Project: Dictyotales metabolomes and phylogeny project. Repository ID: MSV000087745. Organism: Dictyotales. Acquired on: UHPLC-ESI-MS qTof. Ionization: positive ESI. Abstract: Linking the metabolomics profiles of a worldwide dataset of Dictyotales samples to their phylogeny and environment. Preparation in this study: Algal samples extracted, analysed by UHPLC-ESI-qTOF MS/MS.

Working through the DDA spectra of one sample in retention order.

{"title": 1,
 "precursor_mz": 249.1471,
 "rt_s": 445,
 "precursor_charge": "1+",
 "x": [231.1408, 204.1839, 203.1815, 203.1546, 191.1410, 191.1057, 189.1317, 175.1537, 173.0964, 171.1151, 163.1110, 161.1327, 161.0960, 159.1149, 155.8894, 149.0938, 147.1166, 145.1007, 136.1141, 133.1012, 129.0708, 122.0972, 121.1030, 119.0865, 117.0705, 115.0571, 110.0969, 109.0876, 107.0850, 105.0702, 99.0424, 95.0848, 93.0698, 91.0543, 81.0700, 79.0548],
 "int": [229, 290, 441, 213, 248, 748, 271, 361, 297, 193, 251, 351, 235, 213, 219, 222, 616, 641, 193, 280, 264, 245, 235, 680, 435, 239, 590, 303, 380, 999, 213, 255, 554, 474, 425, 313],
 "annotation": ["", "", "", "", "", "C12H15O2+", "", "", "C12H13O+", "", "C11H15O+", "C12H17+", "C11H13O+", "", "", "", "C11H15+", "C11H13+", "", "C10H13+", "", "", "", "", "C9H9+", "", "", "", "C8H11+", "C8H9+", "", "C7H11+", "C7H9+", "C7H7+", "C6H9+", "C6H7+"]}
Call: The ion is C15H21O3+.

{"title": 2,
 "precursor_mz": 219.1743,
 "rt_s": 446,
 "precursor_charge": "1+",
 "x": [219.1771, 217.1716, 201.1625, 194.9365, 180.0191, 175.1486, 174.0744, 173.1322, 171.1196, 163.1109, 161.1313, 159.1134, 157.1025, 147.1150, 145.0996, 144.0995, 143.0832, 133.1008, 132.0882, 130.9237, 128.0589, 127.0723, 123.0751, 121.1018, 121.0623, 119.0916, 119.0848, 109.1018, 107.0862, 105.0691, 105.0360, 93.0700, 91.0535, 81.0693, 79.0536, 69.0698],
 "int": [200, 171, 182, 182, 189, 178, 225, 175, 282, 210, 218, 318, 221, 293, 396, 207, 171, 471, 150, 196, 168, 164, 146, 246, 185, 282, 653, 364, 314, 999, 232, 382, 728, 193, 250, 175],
 "annotation": ["", "", "", "", "", "C13H19+", "", "C13H17+", "", "C11H15O+", "C12H17+", "", "", "", "", "", "", "C10H13+", "", "", "", "", "", "C9H13+", "", "", "C9H11+", "C8H13+", "C8H11+", "C8H9+", "", "C7H9+", "C7H7+", "C6H9+", "C6H7+", "C5H9+"]}
Call: The ion is C15H23O+.

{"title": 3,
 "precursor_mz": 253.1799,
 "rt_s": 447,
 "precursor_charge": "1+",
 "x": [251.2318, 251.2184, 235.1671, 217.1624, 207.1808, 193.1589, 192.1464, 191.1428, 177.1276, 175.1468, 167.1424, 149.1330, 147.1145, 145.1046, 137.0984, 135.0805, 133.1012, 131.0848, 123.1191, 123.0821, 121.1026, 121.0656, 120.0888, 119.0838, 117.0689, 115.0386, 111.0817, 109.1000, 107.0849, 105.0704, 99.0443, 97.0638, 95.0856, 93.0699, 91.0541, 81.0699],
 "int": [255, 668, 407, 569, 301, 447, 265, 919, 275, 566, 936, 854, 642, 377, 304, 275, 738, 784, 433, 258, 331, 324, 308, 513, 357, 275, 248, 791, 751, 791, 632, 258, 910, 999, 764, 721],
 "annotation": ["", "", "", "", "", "C13H21O+", "", "C13H19O+", "C12H17O+", "", "C11H19O+", "C11H17+", "", "", "", "C9H11O+", "C10H13+", "C10H11+", "", "", "", "C8H9O+", "", "", "C9H9+", "C5H7O3+", "", "", "C8H11+", "C8H9+", "C5H7O2+", "C6H9O+", "C7H11+", "C7H9+", "C7H7+", "C6H9+"]}
Call: The ion is C15H25O3+.
Ranked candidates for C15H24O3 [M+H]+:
- ilicic acid, C=C(C(=O)O)C1CCC2(C)CCCC(C)(O)C2C1 14%
- other 86%

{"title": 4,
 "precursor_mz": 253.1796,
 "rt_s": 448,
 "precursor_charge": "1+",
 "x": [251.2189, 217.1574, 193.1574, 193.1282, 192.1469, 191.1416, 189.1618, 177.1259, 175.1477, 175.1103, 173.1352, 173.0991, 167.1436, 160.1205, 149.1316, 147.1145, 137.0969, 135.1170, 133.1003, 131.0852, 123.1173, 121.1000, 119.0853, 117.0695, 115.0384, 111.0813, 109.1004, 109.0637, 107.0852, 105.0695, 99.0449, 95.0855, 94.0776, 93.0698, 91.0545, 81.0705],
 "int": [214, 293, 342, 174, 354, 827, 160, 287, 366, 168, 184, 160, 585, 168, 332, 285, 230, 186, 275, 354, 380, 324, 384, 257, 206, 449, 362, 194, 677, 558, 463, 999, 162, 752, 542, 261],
 "annotation": ["", "", "", "", "", "", "", "", "C13H19+", "", "", "", "C11H19O+", "", "C11H17+", "", "C9H13O+", "C10H15+", "C10H13+", "C10H11+", "C9H15+", "", "C9H11+", "C9H9+", "C5H7O3+", "", "C8H13+", "", "C8H11+", "C8H9+", "C5H7O2+", "C7H11+", "", "C7H9+", "C7H7+", "C6H9+"]}
Call: The ion is C15H25O3+.

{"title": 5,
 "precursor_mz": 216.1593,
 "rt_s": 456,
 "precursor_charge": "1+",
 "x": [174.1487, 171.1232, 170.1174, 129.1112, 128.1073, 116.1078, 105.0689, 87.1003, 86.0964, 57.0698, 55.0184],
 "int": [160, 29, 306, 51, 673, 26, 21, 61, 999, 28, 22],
 "annotation": ["C9H20NO2+", "", "C9H16NO2+", "", "C7H14NO+ from *CN(CCCC)C(C)=O", "C6H14NO+ from *N(CCCC)C(C)=O", "", "", "C5H12N+", "", ""]}
Call: [M+H]+ of Ethyl 3-(N-butylacetamido)propionate (C11H21NO3); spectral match. CCCCN(CCC(=O)OCC)C(C)=O Isomers are not excluded. Belongs to Organic acids and derivatives / Carboxylic acids and derivatives.

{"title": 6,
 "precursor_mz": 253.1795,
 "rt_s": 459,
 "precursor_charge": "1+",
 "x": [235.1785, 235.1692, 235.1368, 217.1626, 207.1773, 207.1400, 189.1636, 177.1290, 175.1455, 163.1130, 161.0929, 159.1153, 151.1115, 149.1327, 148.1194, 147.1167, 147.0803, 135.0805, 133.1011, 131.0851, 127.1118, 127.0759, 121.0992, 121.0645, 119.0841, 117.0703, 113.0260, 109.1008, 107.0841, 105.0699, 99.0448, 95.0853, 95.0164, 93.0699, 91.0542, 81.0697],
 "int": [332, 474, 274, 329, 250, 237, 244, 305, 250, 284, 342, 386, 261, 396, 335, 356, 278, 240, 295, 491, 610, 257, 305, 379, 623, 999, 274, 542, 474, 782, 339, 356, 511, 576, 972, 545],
 "annotation": ["", "C15H23O2+", "", "", "", "", "C14H21+", "", "", "", "", "", "C10H15O+", "C11H17+", "", "C11H15+", "", "C9H11O+", "C10H13+", "C10H11+", "C8H15O+", "C7H11O2+", "", "C8H9O+", "", "C9H9+", "", "C8H13+", "", "C8H9+", "C5H7O2+", "C7H11+", "", "C7H9+", "C7H7+", "C6H9+"]}
Call: C15H25O3+; most likely C15H24O3 as [M+H]+. No structure assigned.

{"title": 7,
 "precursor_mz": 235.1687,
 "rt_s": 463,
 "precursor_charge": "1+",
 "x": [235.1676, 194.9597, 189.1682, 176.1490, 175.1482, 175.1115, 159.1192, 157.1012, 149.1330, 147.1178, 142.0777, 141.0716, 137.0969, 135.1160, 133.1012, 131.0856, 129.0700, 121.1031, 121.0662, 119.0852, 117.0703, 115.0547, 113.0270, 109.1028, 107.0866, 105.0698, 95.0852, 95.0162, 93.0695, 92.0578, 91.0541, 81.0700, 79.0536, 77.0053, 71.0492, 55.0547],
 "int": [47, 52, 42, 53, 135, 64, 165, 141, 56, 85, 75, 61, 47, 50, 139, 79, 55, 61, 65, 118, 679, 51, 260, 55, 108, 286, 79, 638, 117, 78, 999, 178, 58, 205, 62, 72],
 "annotation": ["precursor", "", "", "", "C13H19+", "C12H15O+", "", "C12H13+", "C11H17+", "", "", "", "C9H13O+", "C10H15+", "C10H13+", "C10H11+", "C10H9+", "", "", "C9H11+", "C9H9+", "C9H7+", "", "", "", "C8H9+", "C7H11+", "", "C7H9+", "", "C7H7+", "C6H9+", "C6H7+", "", "C4H7O+", "C4H7+"]}
Call: The ion is C15H23O2+.
Ranked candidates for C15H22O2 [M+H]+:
- Polygodial, CC1(C)CCCC2(C)C(C=O)C(C=O)=CCC12 25%
- Procurcumenol, CC1=CC(=O)C(=C(C)C)CC2C1CCC2(C)O 12%
- CC1=C2C(=O)CC(C)C2C2C(CC1)C2(C)CO 6%
- other 57%

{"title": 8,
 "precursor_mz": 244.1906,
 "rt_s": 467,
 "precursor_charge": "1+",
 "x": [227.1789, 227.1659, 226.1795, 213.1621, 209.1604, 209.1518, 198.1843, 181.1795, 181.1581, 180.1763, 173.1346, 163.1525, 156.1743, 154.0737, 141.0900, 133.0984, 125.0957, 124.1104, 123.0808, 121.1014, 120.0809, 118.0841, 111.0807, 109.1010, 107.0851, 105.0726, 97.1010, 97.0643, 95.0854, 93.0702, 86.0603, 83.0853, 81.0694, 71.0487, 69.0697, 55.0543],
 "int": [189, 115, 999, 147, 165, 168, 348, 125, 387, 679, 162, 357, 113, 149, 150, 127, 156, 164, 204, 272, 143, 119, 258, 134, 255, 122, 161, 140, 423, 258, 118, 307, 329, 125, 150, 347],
 "annotation": ["", "", "C13H24NO2+", "", "", "", "C12H24NO+", "", "C12H21O+", "", "", "", "C10H22N+", "", "C8H13O2+", "", "C8H13O+", "", "C8H11O+", "C9H13+", "C8H10N+", "", "C7H11O+", "C8H13+", "C8H11+", "", "C7H13+", "C6H9O+", "C7H11+", "C7H9+", "C4H8NO+", "C6H11+", "C6H9+", "C4H7O+", "C5H9+", "C4H7+"]}
Call: The ion is C13H26NO3+.
